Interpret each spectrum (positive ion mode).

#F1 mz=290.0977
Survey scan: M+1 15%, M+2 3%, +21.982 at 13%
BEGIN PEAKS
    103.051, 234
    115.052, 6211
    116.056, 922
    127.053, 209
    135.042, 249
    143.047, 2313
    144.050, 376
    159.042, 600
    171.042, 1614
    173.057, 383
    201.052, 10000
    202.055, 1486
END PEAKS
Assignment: Ion formula C15H16NO5+; adduct and structure open. Likely class: Carboxylic acids and derivatives. RT = 9.8 min CE 20.
Annotated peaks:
  m/z 201.052 C12H9O3+ (C3H7NO2 lost)
  m/z 171.042 C11H7O2+
  m/z 159.042 C10H7O2+
  m/z 143.047 C10H7O+
  m/z 115.052 C9H7+

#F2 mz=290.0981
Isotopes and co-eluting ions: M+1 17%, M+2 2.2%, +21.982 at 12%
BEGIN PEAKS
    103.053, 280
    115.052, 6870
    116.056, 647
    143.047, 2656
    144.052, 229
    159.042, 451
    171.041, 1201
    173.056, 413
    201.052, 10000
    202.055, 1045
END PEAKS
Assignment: Ion formula C15H16NO5+; adduct and structure open. Likely class: Carboxylic acids and derivatives. RT = 9.8 min CE 20.
Annotated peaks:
  m/z 201.052 C12H9O3+ (C3H7NO2 lost)
  m/z 159.042 C10H7O2+
  m/z 143.047 C10H7O+
  m/z 115.052 C9H7+

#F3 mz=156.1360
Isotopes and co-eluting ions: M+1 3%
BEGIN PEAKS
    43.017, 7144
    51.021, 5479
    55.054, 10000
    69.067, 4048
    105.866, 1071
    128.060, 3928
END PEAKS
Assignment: Ion formula C9H18NO+; adduct and structure open. RT = 9.8 min CE 20.
Annotated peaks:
  m/z 55.054 C4H7+
  m/z 51.021 C4H3+
  m/z 43.017 C2H3O+

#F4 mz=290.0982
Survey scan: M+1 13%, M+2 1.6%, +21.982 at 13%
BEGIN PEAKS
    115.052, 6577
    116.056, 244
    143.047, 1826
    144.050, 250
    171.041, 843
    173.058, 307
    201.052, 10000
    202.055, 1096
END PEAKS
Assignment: Ion formula C15H16NO5+; adduct and structure open. Likely class: Carboxylic acids and derivatives. RT = 9.9 min CE 20.
Annotated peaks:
  m/z 201.052 C12H9O3+ (C3H7NO2 lost)
  m/z 143.047 C10H7O+
  m/z 115.052 C9H7+

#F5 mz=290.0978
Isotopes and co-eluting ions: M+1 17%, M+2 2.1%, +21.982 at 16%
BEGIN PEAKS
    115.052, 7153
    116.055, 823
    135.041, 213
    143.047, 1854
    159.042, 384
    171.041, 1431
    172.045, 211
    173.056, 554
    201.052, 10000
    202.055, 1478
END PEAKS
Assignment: Ion formula C15H16NO5+; adduct and structure open. Likely class: Carboxylic acids and derivatives. RT = 9.9 min CE 20.
Annotated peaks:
  m/z 201.052 C12H9O3+ (C3H7NO2 lost)
  m/z 143.047 C10H7O+
  m/z 115.052 C9H7+

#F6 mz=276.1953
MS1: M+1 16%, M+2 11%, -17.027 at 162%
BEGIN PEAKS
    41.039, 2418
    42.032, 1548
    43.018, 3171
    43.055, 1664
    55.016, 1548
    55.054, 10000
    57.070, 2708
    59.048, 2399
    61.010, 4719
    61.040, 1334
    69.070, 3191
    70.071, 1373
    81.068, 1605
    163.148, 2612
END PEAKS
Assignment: Ion formula C17H26NO2+; adduct and structure open. This ion alone may not settle the call. RT = 9.9 min CE 20.
Annotated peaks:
  m/z 163.148 C12H19+
  m/z 81.068 C6H9+
  m/z 69.070 C5H9+
  m/z 59.048 C3H7O+
  m/z 57.070 C4H9+
  m/z 55.054 C4H7+
  m/z 55.016 C3H3O+
  m/z 43.055 C3H7+
  m/z 43.018 C2H3O+
  m/z 42.032 C2H4N+
  m/z 41.039 C3H5+

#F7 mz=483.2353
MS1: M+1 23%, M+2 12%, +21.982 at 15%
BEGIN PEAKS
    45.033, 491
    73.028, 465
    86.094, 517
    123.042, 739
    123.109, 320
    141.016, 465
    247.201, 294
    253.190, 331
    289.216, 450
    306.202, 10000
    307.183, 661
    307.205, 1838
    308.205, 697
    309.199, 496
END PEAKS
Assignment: Unknown. RT = 9.9 min CE 20.

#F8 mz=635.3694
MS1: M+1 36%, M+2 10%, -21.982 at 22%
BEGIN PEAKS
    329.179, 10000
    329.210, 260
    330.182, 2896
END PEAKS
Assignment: Unassigned. RT = 10.0 min CE 20.

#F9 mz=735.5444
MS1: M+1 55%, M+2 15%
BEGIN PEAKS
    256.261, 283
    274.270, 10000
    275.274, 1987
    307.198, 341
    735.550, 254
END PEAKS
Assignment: Not annotated. RT = 10.1 min CE 20.

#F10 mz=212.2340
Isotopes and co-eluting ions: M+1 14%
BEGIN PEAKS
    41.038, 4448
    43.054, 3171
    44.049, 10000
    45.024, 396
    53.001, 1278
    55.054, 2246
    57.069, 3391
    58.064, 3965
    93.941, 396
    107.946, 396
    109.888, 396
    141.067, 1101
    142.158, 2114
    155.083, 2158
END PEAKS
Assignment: Ion formula C14H30N+; adduct and structure open. RT = 10.2 min CE 20.
Annotated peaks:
  m/z 142.158 C9H20N+ (C5H10 lost)
  m/z 58.064 C3H8N+
  m/z 57.069 C4H9+
  m/z 55.054 C4H7+
  m/z 44.049 C2H6N+
  m/z 43.054 C3H7+
  m/z 41.038 C3H5+

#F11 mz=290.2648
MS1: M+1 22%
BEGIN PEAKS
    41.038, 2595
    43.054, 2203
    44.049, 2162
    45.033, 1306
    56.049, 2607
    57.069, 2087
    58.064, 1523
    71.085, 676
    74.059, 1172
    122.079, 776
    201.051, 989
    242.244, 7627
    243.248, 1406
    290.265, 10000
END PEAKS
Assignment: Ion formula C16H36NO3+; adduct and structure open. Likely class: Organonitrogen compounds. RT = 10.2 min CE 20.
Annotated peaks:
  m/z 290.265 C16H36NO3+ (precursor)
  m/z 242.244 C15H32NO+ (CH4O2 lost)
  m/z 122.079 C4H12NO3+
  m/z 74.059 C3H8NO+
  m/z 71.085 C5H11+
  m/z 58.064 C3H8N+
  m/z 57.069 C4H9+
  m/z 56.049 C3H6N+
  m/z 45.033 C2H5O+
  m/z 44.049 C2H6N+
  m/z 43.054 C3H7+
  m/z 41.038 C3H5+
Structure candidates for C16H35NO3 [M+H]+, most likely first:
  N,N-bis(2-hydroxyethyl)dodecan-1-amine oxide, CCCCCCCCCCCC[N+]([O-])(CCO)CCO: 0.51
  not listed: 0.49

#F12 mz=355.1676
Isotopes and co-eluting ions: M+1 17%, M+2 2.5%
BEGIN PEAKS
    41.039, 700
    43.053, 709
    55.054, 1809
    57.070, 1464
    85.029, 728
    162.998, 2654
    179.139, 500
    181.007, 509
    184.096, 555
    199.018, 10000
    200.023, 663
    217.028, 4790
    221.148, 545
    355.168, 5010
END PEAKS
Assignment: C16H28NaO7+; most likely C16H28O7 as [M+Na]+. No structure assigned. Likely class: Organooxygen compounds. RT = 10.2 min CE 20.
Annotated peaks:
  m/z 355.168 C16H28NaO7+ (precursor)
  m/z 221.148 C12H22NaO2+
  m/z 217.028 C6H10NaO7+
  m/z 199.018 C6H8NaO6+
  m/z 179.139 C10H20NaO+
  m/z 85.029 C4H5O2+
  m/z 57.070 C4H9+
  m/z 55.054 C4H7+
  m/z 43.053 C3H7+
  m/z 41.039 C3H5+
Structure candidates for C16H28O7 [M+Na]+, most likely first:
  CC1CCC(C(C)C)C(OC2OC(C(=O)O)C(O)C(O)C2O)C1: 0.42
  not listed: 0.58

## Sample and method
Species: Homo sapiens
Instrument: Bruker TIMS tof MS
Material: urine
Extract: untreated raw urine
Run details: factor: Metabolite peak Area; chromatography: Reversed phase; Bruker Intensity Solo 1.8 C18-2 (2.1 × 100 mm 1.8 μm 90 Å); sample source: Urine
Dataset: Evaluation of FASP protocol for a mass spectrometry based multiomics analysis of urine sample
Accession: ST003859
